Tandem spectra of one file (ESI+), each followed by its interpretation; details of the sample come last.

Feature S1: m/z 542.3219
	86.098|0.08
	104.107|0.38 C5H14NO+
	146.981|0.10 C2H5NaO4P+
	184.072|0.55
	337.271|0.05
	483.248|0.59 C23H41NaO7P+ (C3H9N lost)
	484.252|0.13
	539.314|0.11
	539.818|0.06
	542.322|1.00
Ion formula C26H50NNaO7P+; adduct and structure open. Likely class: Glycerophospholipids. tR 7.3 min.

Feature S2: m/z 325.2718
	95.087|0.18
	99.080|0.26 C6H11O+
	111.081|0.09 C7H11O+
	121.101|0.12 C9H13+
	147.116|0.28 C11H15+
	243.209|0.10 C18H27+ (C2H10O3 lost)
	277.219|0.10
	279.230|1.00 C18H31O2+ (C2H6O lost)
	280.236|0.26
	325.276|0.34 C20H37O3+ precursor
Ion formula C20H37O3+; adduct and structure open. Likely class: Fatty Acyls. tR 10.1 min.

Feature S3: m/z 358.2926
	95.086|0.08 C7H11+
	102.054|0.09 C4H8NO2+
	262.249|0.20
	265.256|0.08
	280.260|0.22 C18H34NO+ (C2H6O3 lost)
	304.255|0.08
	322.273|0.31 C20H36NO2+ (2 H2O lost)
	340.283|1.00 C20H38NO3+ (H2O lost)
	341.283|0.26
	358.295|0.77 C20H40NO4+ precursor
Ion formula C20H40NO4+; adduct and structure open. tR 7.3 min.

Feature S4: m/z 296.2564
	97.101|0.10 C7H13+
	121.102|0.10
	133.100|0.12 C10H13+
	248.239|0.14
	277.264|0.10
	278.245|1.00 C18H32NO+ (H2O lost)
	279.207|0.13
	279.250|0.24
	280.229|0.13
	280.264|0.12
Ion formula C18H34NO2+; adduct and structure open. tR 6.4 min.

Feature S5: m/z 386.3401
	105.069|0.16 C8H9+
	122.057|0.02
	122.097|0.20 C8H12N+
	192.116|0.03
	205.200|0.02
	255.232|0.02
	308.289|0.03
	364.318|0.04
	384.298|0.03
	386.340|1.00 C26H44NO+ precursor
Likely formula C26H43NO ([M+H]+, ion C26H44NO+). Likely class: Fatty Acyls. tR 11.3 min.

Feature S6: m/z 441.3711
	95.085|0.22 C7H11+
	133.103|0.30
	159.075|0.22
	177.089|0.24 C11H13O2+
	203.178|0.37 C15H23+
	219.171|0.27
	229.195|0.27 C17H25+
	247.203|0.25 C17H27O+
	423.362|0.48 C30H47O+ (H2O lost)
	441.369|1.00 C30H49O2+ precursor
Ion formula C30H49O2+; adduct and structure open. tR 8.5 min.

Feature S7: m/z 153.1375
	109.076|0.06 C6H9N2+ (C3H8 lost)
	110.056|0.05
	113.108|0.07 C6H13N2+ (C3H4 lost)
	153.138|1.00 C9H17N2+ precursor
Ion formula C9H17N2+; adduct and structure open. tR 14.4 min.

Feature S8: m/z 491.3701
	161.133|0.19 C12H17+
	175.149|0.21
	207.172|0.22 C14H23O+
	217.159|0.20 C15H21O+
	397.307|0.32 C27H41O2+ (C3H10O3 lost)
	437.343|0.25 C30H45O2+ (3 H2O lost)
	453.333|0.43
	455.350|0.36 C30H47O3+ (2 H2O lost)
	473.358|1.00 C30H49O4+ (H2O lost)
	474.360|0.20
Ion formula C30H51O5+; adduct and structure open. tR 5.9 min.

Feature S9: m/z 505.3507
	233.153|0.30 C15H21O2+
	287.184|0.39 C15H27O5+
	411.285|0.35 C27H39O3+ (C3H10O3 lost)
	439.321|0.31 C29H43O3+ (CH6O3 lost)
	451.318|0.34 C30H43O3+ (3 H2O lost)
	467.314|0.83
	469.329|1.00 C30H45O4+ (2 H2O lost)
	485.321|0.72
	486.322|0.30
	487.340|0.91 C30H47O5+ (H2O lost)
Ion formula C30H49O6+; adduct and structure open. tR 5.7 min.

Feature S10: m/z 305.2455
	81.070|0.20 C6H9+
	95.085|0.26 C7H11+
	121.104|0.20
	135.114|0.18
	147.116|0.29 C11H15+
	161.131|0.23 C12H17+
	177.164|0.19 C13H21+
	207.135|0.22
	287.235|0.33 C20H31O+ (H2O lost)
	305.244|1.00 C20H33O2+ precursor
Ion formula C20H33O2+; adduct and structure open. tR 9.8 min.

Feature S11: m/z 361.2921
	81.070|0.16 C6H9+
	147.117|0.17 C11H15+
	151.109|0.15
	261.225|0.17
	279.230|1.00 C18H31O2+ (C2H10O3 lost)
	297.238|0.73 C18H33O3+ (C2H8O2 lost)
	298.244|0.24
	325.272|0.22 C20H37O3+ (2 H2O lost)
	343.284|0.48 C20H39O4+ (H2O lost)
	359.210|0.19
Likely formula C20H40O5 ([M+H]+, ion C20H41O5+). Likely class: Fatty Acyls. tR 6.3 min.
Ranked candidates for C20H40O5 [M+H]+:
12-ethoxy-9,13-dihydroxyoctadecanoic acid, CCCCCC(O)C(CCC(O)CCCCCCCC(=O)O)OCC (0.13)
ethyl 9,10,18-trihydroxyoctadecanoate, CCOC(=O)CCCCCCCC(O)C(O)CCCCCCCCO (0.11)
ethyl 9,10,12-trihydroxyoctadecanoate, CCCCCCC(O)CC(O)C(O)CCCCCCCC(=O)OCC (0.05)
CCOC(CCCCCCCC(=O)O)C(O)CCCCCCCCO (in silico) (0.05)
none of these (0.66)

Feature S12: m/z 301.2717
	83.086|0.26 C6H11+
	97.066|0.25
	121.101|0.28 C9H13+
	139.111|0.26 C9H15O+
	219.211|0.53 C16H27+ (C2H10O3 lost)
	237.219|1.00 C16H29O+ (C2H8O2 lost)
	238.220|0.31
	255.229|0.52 C16H31O2+ (C2H6O lost)
	283.259|0.38
	301.273|0.39 C18H37O3+ precursor
Likely formula C18H36O3 ([M+H]+, ion C18H37O3+). Likely class: Fatty Acyls. tR 9.4 min.
Ranked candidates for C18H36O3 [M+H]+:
ethyl 10-hydroxyhexadecanoate, CCCCCCC(O)CCCCCCCCC(=O)OCC (0.06)
ethyl 11-hydroxyhexadecanoate, CCCCCC(O)CCCCCCCCCC(=O)OCC (0.05)
ethyl 16-hydroxyhexadecanoate, CCOC(=O)CCCCCCCCCCCCCCCO (0.04)
none of these (0.85)

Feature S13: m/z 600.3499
	122.059|0.28 C7H8NO+
	188.091|0.45 C8H14NO4+
	220.036|0.20 C7H11NO5P+
	276.062|0.23
	516.306|1.00 C26H47NO7P+ (CH8O4 lost)
	517.309|0.31
	546.320|0.19 C27H49NO8P+ (3 H2O lost)
	564.327|0.36 C27H51NO9P+ (2 H2O lost)
	582.340|0.26 C27H53NO10P+ (H2O lost)
	600.350|0.71 C27H55NO11P+ precursor
Formula C27H54NO11P ([M+H]+), rings plus double bonds: 2. No structure assigned. tR 7.6 min.

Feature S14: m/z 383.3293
	95.087|0.11
	163.147|0.52 C12H19+
	175.147|0.10 C13H19+
	177.163|0.13 C13H21+
	203.179|0.14 C15H23+
	215.177|0.14 C16H23+
	229.192|0.08
	233.190|0.14 C16H25O+
	365.322|0.24
	383.329|1.00 C27H43O+ precursor
Ion formula C27H43O+; adduct and structure open. tR 8.6 min.

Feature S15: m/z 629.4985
	95.085|0.10 C7H11+
	261.221|0.20 C18H29O+
	279.230|1.00 C18H31O2+
	280.234|0.22
	297.240|0.76 C18H33O3+
	298.245|0.10
	315.252|0.47 C18H35O4+
	611.488|0.99 C36H67O7+ (H2O lost)
	612.489|0.32
	629.499|0.19 C36H69O8+ precursor
Ion formula C36H69O8+; adduct and structure open. tR 6.2 min.

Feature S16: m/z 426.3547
	85.028|0.24 C4H5O2+
	144.104|0.06
	149.095|0.03 C10H13O+
	159.112|0.02
	173.129|0.02
	187.151|0.02
	367.283|0.03 C22H39O4+ (C3H9N lost)
	408.332|0.02
	424.345|0.05
	426.357|1.00 C25H48NO4+ precursor
Ion formula C25H48NO4+; adduct and structure open. Likely class: Fatty Acyls. tR 8.3 min.

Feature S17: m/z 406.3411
	238.250|0.03 C16H32N+
	333.325|0.36 C22H41N2+ (C2H3NO2 lost)
	334.326|0.10
	360.333|0.12 C23H42N3+ (CH2O2 lost)
	361.340|0.02
	362.351|0.07 C23H44N3+ (CO2 lost)
	386.350|0.02
	404.261|0.03
	404.329|0.03
	406.339|1.00 C24H44N3O2+ precursor
Likely formula C24H43N3O2 ([M+H]+, ion C24H44N3O2+). Likely class: Carboxylic acids and derivatives. tR 7.1 min.

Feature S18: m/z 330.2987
	254.281|0.03 C17H36N+ (C2H4O3 lost)
	264.265|0.04
	270.285|0.07
	282.275|0.13 C18H36NO+ (CH4O2 lost)
	294.277|0.04 C19H36NO+ (2 H2O lost)
	295.288|0.03
	300.286|0.07 C18H38NO2+ (CH2O lost)
	312.288|0.09 C19H38NO2+ (H2O lost)
	314.211|0.02
	330.298|1.00 C19H40NO3+ precursor
Ion formula C19H40NO3+; adduct and structure open. tR 7.3 min.

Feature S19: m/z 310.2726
	81.071|0.11 C6H9+
	86.061|0.08 C4H8NO+
	95.086|0.06 C7H11+
	123.115|0.07
	179.179|0.14 C13H23+
	257.224|0.09 C19H29+ (2 H2O + NH3 lost)
	274.250|0.07 C19H32N+ (2 H2O lost)
	292.263|1.00 C19H34NO+ (H2O lost)
	293.263|0.19
	310.273|0.35 C19H36NO2+ precursor
Ion formula C19H36NO2+; adduct and structure open. tR 6.7 min.

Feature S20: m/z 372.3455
	88.076|0.08 C4H10NO+
	280.301|0.06
	292.293|0.05
	298.310|0.07 C19H40NO+ (C3H6O2 lost)
	310.308|0.43 C20H40NO+ (C2H6O2 lost)
	311.319|0.06
	328.320|0.43 C20H42NO2+ (C2H4O lost)
	329.324|0.08
	336.332|0.04
	372.347|1.00 C22H46NO3+ precursor
Ion formula C22H46NO3+; adduct and structure open. tR 8.4 min.

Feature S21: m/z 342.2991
	99.080|0.18 C6H11O+
	123.114|0.15
	137.131|0.14 C10H17+
	139.115|0.13
	161.132|0.17 C12H17+
	261.225|0.16
	279.229|0.64 C18H31O2+ (C2H9NO lost)
	280.234|0.29
	325.272|1.00 C20H37O3+ (NH3 lost)
	326.274|0.25
Ion formula C20H40NO3+; adduct and structure open. tR 10.1 min.

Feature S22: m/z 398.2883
	88.040|0.17 C3H6NO2+
	109.100|0.03
	116.035|0.09
	134.044|1.00 C4H8NO4+
	135.045|0.04
	265.249|0.04 C18H33O+
	398.289|0.32 C22H40NO5+ precursor
Likely formula C22H39NO5 ([M+H]+, ion C22H40NO5+). Likely class: Carboxylic acids and derivatives. tR 9.0 min.

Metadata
Sample origin: Mus musculus
MS platform: maXis
Preparation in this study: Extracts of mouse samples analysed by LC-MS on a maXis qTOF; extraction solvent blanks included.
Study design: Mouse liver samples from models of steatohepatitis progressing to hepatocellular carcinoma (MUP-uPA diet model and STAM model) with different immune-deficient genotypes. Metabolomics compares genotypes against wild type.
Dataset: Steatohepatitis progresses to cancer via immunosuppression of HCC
